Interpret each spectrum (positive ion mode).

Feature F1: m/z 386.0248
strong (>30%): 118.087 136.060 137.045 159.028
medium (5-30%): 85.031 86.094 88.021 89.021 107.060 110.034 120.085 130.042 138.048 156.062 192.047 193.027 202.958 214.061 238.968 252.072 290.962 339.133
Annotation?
Unassigned. RT = 0.5 min

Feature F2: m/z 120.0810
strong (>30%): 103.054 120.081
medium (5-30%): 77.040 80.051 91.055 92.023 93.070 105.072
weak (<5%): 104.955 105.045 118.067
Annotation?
Ion formula C8H10N+; adduct and structure open. RT = 0.6 min.
Peaks: 120.081 C8H10N+ (precursor) | 103.054 C8H7+ (loss of NH3) | 93.070 C7H9+ (loss of HCN) | 91.055 C7H7+ (loss of CH3N)

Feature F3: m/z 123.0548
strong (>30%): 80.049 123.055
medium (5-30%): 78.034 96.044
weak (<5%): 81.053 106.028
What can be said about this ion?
[M+H]+ of C6H6N2O: Nicotinamide, NC(=O)c1cccnc1. Class: Pyridines and derivatives. RT = 0.4 min.
Structure candidates for C6H6N2O [M+H]+, most likely first: Nicotinamide, NC(=O)c1cccnc1, p=91% | not listed, p=9%
Peaks: 123.055 C6H7N2O+ (precursor) | 96.044 C5H6NO+ (loss of HCN) | 80.049 C5H6N+ (loss of HNCO) | 78.034 C5H4N+ (loss of CH3NO)

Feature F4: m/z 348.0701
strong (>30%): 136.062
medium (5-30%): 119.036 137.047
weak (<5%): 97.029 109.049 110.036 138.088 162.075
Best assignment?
[M+H]+ of adenosine 5'-monophosphate (C10H14N5O7P); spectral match. Nc1ncnc2c1ncn2C1OC(COP(=O)(O)O)C(O)C1O The spectrum does not separate it from 3'-AMP (Nc1ncnc2c1ncn2C1OC(CO)C(OP(=O)(O)O)C1O). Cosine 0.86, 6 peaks. RT = 0.4 min.
Peaks: 109.049 C3H9O4+ | 97.029 C5H5O2+

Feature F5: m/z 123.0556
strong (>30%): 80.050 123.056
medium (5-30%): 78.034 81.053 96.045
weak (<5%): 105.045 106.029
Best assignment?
[M+H]+ of C6H6N2O: Nicotinamide, NC(=O)c1cccnc1. Class: Pyridines and derivatives. RT = 1.0 min.
Structure candidates for C6H6N2O [M+H]+, most likely first: Nicotinamide, NC(=O)c1cccnc1, p=91% | not listed, p=9%
Peaks: 123.056 C6H7N2O+ (precursor) | 106.029 C6H4NO+ (loss of NH3) | 96.045 C5H6NO+ (loss of HCN) | 80.050 C5H6N+ (loss of HNCO) | 78.034 C5H4N+ (loss of CH3NO)

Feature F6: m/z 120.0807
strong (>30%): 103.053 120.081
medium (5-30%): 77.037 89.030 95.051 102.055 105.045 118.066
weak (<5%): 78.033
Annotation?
Ion formula C8H10N+; adduct and structure open. RT = 0.8 min.
Peaks: 120.081 C8H10N+ (precursor) | 103.053 C8H7+ (loss of NH3)

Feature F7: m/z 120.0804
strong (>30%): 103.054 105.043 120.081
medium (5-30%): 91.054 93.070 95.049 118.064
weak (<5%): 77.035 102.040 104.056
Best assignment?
Ion formula C8H10N+; adduct and structure open. RT = 0.8 min.
Peaks: 120.081 C8H10N+ (precursor) | 103.054 C8H7+ (loss of NH3) | 93.070 C7H9+ (loss of HCN) | 91.054 C7H7+ (loss of CH3N)

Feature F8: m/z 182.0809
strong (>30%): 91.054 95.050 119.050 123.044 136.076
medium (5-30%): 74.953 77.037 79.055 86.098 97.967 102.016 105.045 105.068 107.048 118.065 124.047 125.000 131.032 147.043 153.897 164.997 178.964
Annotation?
[M+H]+ of C9H11NO3. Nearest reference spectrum Tyrosine, NC(Cc1ccc(O)cc1)C(=O)O; the fit is partial, so an isomer is as likely. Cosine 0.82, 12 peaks. RT = 0.5 min.
Peaks: 147.043 C9H7O2+ (loss of H2O + NH3) | 136.076 C8H10NO+ (loss of CH2O2) | 123.044 C7H7O2+ (loss of C2H5NO) | 119.050 C8H7O+ (loss of CH5NO2) | 118.065 C8H8N+ (loss of CH2O2 + H2O) | 107.048 C7H7O+ (loss of C2H5NO2) | 95.050 C6H7O+ (loss of C3H5NO2) | 91.054 C7H7+ (loss of C2H5NO3) | 77.037 C6H5+

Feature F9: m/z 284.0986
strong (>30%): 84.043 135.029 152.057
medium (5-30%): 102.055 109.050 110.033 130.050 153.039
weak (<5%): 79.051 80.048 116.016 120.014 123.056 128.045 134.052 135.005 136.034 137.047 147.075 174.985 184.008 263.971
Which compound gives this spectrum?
Tentative: Guanosine (C10H13N5O5, [M+H]+), Nc1nc2c(ncn2C2OC(CO)C(O)C2O)c(=O)[nH]1, or a close isomer. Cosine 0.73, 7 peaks. RT = 0.5 min.
Peaks: 152.057 C5H6N5O+ | 135.029 C4H7O5+ | 128.045 C4H6N3O2+

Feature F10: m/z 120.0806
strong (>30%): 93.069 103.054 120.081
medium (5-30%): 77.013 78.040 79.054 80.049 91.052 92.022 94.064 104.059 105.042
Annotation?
Ion formula C8H10N+; adduct and structure open. RT = 0.7 min.
Peaks: 120.081 C8H10N+ (precursor) | 103.054 C8H7+ (loss of NH3) | 93.069 C7H9+ (loss of HCN) | 80.049 C5H6N+ (loss of C3H4) | 79.054 C6H7+ (loss of C2H3N)

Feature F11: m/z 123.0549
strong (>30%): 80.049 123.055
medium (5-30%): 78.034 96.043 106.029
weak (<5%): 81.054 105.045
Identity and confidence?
[M+H]+ of C6H6N2O: Nicotinamide, NC(=O)c1cccnc1. Class: Pyridines and derivatives. RT = 0.4 min.
Structure candidates for C6H6N2O [M+H]+, most likely first: Nicotinamide, NC(=O)c1cccnc1, p=91% | not listed, p=9%
Peaks: 123.055 C6H7N2O+ (precursor) | 106.029 C6H4NO+ (loss of NH3) | 105.045 C6H5N2+ (loss of H2O) | 96.043 C5H6NO+ (loss of HCN) | 80.049 C5H6N+ (loss of HNCO) | 78.034 C5H4N+ (loss of CH3NO)

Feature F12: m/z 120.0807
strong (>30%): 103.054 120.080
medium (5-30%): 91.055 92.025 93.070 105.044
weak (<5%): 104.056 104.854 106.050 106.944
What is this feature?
Ion formula C8H10N+; adduct and structure open. RT = 0.8 min.
Peaks: 120.080 C8H10N+ (precursor) | 103.054 C8H7+ (loss of NH3) | 93.070 C7H9+ (loss of HCN) | 91.055 C7H7+ (loss of CH3N)

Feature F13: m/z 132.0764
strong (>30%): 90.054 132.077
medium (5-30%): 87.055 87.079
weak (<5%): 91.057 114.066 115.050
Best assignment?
Ion formula C4H10N3O2+; adduct and structure open. Class: Carboxylic acids and derivatives. RT = 0.3 min.
Peaks: 132.077 C4H10N3O2+ (precursor) | 114.066 C4H8N3O+ (loss of H2O) | 90.054 C3H8NO2+ (loss of CH2N2) | 87.055 C3H7N2O+ (loss of CH3NO)

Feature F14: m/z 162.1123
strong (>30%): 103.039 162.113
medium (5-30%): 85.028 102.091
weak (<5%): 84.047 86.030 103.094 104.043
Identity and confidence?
Ion formula C7H16NO3+; adduct and structure open. RT = 0.3 min.
Peaks: 162.113 C7H16NO3+ (precursor) | 103.039 C4H7O3+ (loss of C3H9N) | 102.091 C5H12NO+ (loss of C2H4O2) | 85.028 C4H5O2+ (loss of C3H11NO)

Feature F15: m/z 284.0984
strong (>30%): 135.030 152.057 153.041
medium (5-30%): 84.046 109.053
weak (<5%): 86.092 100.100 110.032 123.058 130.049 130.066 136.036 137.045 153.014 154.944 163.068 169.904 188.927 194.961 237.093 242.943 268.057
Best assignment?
C10H14N5O5+; most likely C10H13N5O5 as [M+H]+. No structure assigned. Class: Purine nucleosides. RT = 0.7 min.
Structure candidates for C10H13N5O5 [M+H]+, most likely first: Guanosine, Nc1nc2c(ncn2C2OC(CO)C(O)C2O)c(=O)[nH]1, p=41% | not listed, p=59%
Peaks: 153.041 C5H5N4O2+ | 152.057 C5H6N5O+ | 135.030 C5H3N4O+

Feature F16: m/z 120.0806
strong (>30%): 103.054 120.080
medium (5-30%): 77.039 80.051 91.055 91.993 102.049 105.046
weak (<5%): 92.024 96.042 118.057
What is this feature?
Ion formula C8H10N+; adduct and structure open. RT = 0.6 min.
Peaks: 120.080 C8H10N+ (precursor) | 103.054 C8H7+ (loss of NH3) | 91.055 C7H7+ (loss of CH3N) | 77.039 C6H5+ (loss of C2H5N)

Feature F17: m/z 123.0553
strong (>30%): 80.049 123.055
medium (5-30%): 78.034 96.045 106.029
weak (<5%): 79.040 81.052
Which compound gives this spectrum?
[M+H]+ of C6H6N2O: Nicotinamide, NC(=O)c1cccnc1. Class: Pyridines and derivatives. RT = 0.9 min.
Structure candidates for C6H6N2O [M+H]+, most likely first: Nicotinamide, NC(=O)c1cccnc1, p=91% | not listed, p=9%
Peaks: 123.055 C6H7N2O+ (precursor) | 106.029 C6H4NO+ (loss of NH3) | 96.045 C5H6NO+ (loss of HCN) | 80.049 C5H6N+ (loss of HNCO) | 78.034 C5H4N+ (loss of CH3NO)

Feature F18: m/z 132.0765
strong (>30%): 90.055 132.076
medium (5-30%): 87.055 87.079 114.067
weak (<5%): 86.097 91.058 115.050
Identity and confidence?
Ion formula C4H10N3O2+; adduct and structure open. Class: Carboxylic acids and derivatives. RT = 0.3 min.
Peaks: 132.076 C4H10N3O2+ (precursor) | 114.067 C4H8N3O+ (loss of H2O) | 90.055 C3H8NO2+ (loss of CH2N2) | 87.055 C3H7N2O+ (loss of CH3NO)

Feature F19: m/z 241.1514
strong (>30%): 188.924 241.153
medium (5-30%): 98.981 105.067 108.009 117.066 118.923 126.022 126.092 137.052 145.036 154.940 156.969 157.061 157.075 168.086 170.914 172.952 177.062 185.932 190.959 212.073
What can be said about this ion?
No confident match or formula. RT = 0.8 min

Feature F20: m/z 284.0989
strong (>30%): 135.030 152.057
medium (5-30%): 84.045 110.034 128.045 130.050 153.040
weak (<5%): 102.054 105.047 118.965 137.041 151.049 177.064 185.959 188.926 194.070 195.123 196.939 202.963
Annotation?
C10H14N5O5+; most likely C10H13N5O5 as [M+H]+. No structure assigned. Class: Purine nucleosides. RT = 0.6 min.
Structure candidates for C10H13N5O5 [M+H]+, most likely first: Guanosine, Nc1nc2c(ncn2C2OC(CO)C(O)C2O)c(=O)[nH]1, p=41% | not listed, p=59%
Peaks: 153.040 C5H5N4O2+ | 152.057 C5H6N5O+ | 135.030 C5H3N4O+ | 130.050 C5H8NO3+ | 128.045 C4H6N3O2+ | 110.034 C4H4N3O+ | 84.045 C4H6NO+

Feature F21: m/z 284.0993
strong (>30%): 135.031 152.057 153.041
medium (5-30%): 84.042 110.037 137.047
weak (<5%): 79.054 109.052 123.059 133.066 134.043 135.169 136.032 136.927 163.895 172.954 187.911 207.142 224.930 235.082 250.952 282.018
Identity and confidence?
C10H14N5O5+; most likely C10H13N5O5 as [M+H]+. No structure assigned. Class: Purine nucleosides. RT = 0.6 min.
Structure candidates for C10H13N5O5 [M+H]+, most likely first: Guanosine, Nc1nc2c(ncn2C2OC(CO)C(O)C2O)c(=O)[nH]1, p=41% | not listed, p=59%
Peaks: 153.041 C5H5N4O2+ | 152.057 C5H6N5O+ | 135.031 C5H3N4O+

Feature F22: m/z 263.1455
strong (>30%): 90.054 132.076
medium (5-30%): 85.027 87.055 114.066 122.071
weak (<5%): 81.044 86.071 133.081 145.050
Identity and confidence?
Ion formula C8H19N6O4+; adduct and structure open. Class: Carboxylic acids and derivatives. RT = 0.4 min.
Peaks: 132.076 C4H10N3O2+ | 122.071 C6H8N3+ | 114.066 C4H8N3O+ | 90.054 C3H8NO2+ | 87.055 C3H7N2O+ | 85.027 C4H5O2+

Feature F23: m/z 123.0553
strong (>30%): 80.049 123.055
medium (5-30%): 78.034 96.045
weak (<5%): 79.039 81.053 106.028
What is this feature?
Ion formula C6H7N2O+; adduct and structure open. Class: Pyridines and derivatives. RT = 0.9 min.
Peaks: 123.055 C6H7N2O+ (precursor) | 96.045 C5H6NO+ (loss of HCN) | 80.049 C5H6N+ (loss of HNCO) | 78.034 C5H4N+ (loss of CH3NO)

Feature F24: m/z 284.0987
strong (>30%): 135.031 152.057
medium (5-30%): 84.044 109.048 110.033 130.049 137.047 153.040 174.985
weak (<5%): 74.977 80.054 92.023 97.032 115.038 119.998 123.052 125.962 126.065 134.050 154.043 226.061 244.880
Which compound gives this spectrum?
C10H14N5O5+; most likely C10H13N5O5 as [M+H]+. No structure assigned. Class: Purine nucleosides. RT = 0.6 min.
Structure candidates for C10H13N5O5 [M+H]+, most likely first: Guanosine, Nc1nc2c(ncn2C2OC(CO)C(O)C2O)c(=O)[nH]1, p=41% | not listed, p=59%
Peaks: 153.040 C5H5N4O2+ | 152.057 C5H6N5O+ | 137.047 C5H5N4O+ | 135.031 C5H3N4O+ | 130.049 C5H8NO3+ | 84.044 C4H6NO+

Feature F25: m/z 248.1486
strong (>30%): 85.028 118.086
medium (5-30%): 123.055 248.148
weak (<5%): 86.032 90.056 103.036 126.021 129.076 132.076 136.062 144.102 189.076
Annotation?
CAR 4:0;O, C11H21NO5, [M+H]+; acylcarnitine by its class-specific fragments. RT = 0.4 min.
Peaks: 248.148 C11H22NO5+ (precursor) | 189.076 C8H13O5+ (loss of C3H9N) | 118.086 C5H12NO2+ | 85.028 C4H5O2+

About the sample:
Organism: Mus musculus
MS platform: maXis
Material: heart tissue
Health: uninfected control
Dataset: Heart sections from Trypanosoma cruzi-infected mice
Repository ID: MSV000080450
